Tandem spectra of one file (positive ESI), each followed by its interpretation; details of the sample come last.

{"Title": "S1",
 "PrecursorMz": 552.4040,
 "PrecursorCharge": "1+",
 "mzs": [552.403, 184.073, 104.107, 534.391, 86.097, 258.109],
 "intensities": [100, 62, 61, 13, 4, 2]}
[M+H]+ of LPC 20:0, C28H58NO7P (rule-based lipid annotation). Retention 30.7 min.
Peaks: m/z 552.403 precursor | m/z 534.391 C28H57NO6P+ (H2O lost) | m/z 184.073 C5H15NO4P+ | m/z 104.107 C5H14NO+ | m/z 86.097 C5H12N+

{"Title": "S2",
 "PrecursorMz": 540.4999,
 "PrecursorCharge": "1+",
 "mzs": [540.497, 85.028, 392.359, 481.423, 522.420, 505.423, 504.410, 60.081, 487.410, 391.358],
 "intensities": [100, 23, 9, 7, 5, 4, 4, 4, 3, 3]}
CAR 26:0, C33H65NO4, [M+H]+; acylcarnitine by its class-specific fragments. Retention 30.5 min.
Peaks: m/z 540.497 precursor | m/z 481.423 C30H57O4+ (C3H9N lost) | m/z 85.028 C4H5O2+ | m/z 60.081 C3H10N+

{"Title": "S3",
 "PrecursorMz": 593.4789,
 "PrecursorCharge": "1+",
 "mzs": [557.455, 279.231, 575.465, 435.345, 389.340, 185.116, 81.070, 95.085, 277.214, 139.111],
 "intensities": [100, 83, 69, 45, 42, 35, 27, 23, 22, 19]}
Ion formula probably C36H65O6+. Retention 30.5 min.
Peaks: m/z 575.465 C36H63O5+ (H2O lost) | m/z 557.455 C36H61O4+ (2 H2O lost) | m/z 435.345 C27H47O4+ | m/z 389.340 C26H45O2+ | m/z 279.231 C18H31O2+ | m/z 277.214 C18H29O2+ | m/z 185.116 C10H17O3+ | m/z 139.111 C9H15O+ | m/z 95.085 C7H11+ | m/z 81.070 C6H9+

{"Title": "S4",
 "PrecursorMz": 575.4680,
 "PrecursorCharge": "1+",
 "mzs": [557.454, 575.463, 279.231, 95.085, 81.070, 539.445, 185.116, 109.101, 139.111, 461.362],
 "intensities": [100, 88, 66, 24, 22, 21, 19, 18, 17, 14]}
Ion formula probably C36H63O5+. This ion alone may not settle the call. Possibly an in-source product of S3. Retention 30.6 min.
Peaks: m/z 575.463 precursor | m/z 557.454 C36H61O4+ (H2O lost) | m/z 539.445 C36H59O3+ (2 H2O lost) | m/z 461.362 C29H49O4+ | m/z 279.231 C18H31O2+ | m/z 185.116 C10H17O3+ | m/z 139.111 C9H15O+ | m/z 109.101 C8H13+ | m/z 95.085 C7H11+ | m/z 81.070 C6H9+

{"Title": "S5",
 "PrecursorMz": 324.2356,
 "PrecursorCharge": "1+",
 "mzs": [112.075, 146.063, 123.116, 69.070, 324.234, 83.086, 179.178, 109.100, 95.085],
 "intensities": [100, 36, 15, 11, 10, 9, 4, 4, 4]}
Ion formula probably C19H34NOS+. Retention 30.0 min.
Peaks: m/z 324.234 precursor | m/z 146.063 C6H12NOS+ | m/z 123.116 C9H15+ | m/z 112.075 C6H10NO+ | m/z 83.086 C6H11+ | m/z 69.070 C5H9+

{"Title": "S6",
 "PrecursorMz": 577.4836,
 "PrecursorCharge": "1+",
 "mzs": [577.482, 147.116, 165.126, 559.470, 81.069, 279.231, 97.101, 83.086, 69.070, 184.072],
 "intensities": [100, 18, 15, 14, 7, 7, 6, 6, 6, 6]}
The ion is best explained as C36H65O5+. Retention 30.5 min.
Peaks: m/z 577.482 precursor | m/z 559.470 C36H63O4+ (H2O lost) | m/z 279.231 C18H31O2+ | m/z 184.072 C9H12O4+• | m/z 165.126 C11H17O+ | m/z 147.116 C11H15+ | m/z 97.101 C7H13+ | m/z 83.086 C6H11+ | m/z 81.069 C6H9+ | m/z 69.070 C5H9+

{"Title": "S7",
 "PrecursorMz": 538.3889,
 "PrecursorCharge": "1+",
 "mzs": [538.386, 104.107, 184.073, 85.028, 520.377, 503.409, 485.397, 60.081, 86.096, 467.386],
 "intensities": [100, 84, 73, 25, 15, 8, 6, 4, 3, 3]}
Lipid: LPC 19:0 (C27H56NO7P, [M+H]+). Retention 30.0 min.
Peaks: m/z 538.386 precursor | m/z 520.377 C27H55NO6P+ (H2O lost) | m/z 184.073 C5H15NO4P+ | m/z 104.107 C5H14NO+ | m/z 85.028 C4H5O2+ | m/z 60.081 C3H10N+

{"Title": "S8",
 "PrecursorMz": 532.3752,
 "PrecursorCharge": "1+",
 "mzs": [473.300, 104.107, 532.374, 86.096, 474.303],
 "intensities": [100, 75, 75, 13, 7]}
Lipid LPC O-18:0 (C26H56NO6P, [M+Na]+), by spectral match. Retention 30.3 min.
Peaks: m/z 532.374 precursor | m/z 473.300 C23H47NaO6P+ (C3H9N lost) | m/z 104.107 C5H14NO+ | m/z 86.096 C5H12N+

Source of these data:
Species: Homo sapiens
Mass spectrometer: 6545 Q-TOF LC/MS
Title: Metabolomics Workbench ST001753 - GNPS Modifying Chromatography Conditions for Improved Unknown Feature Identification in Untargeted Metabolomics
Tags: GNPS
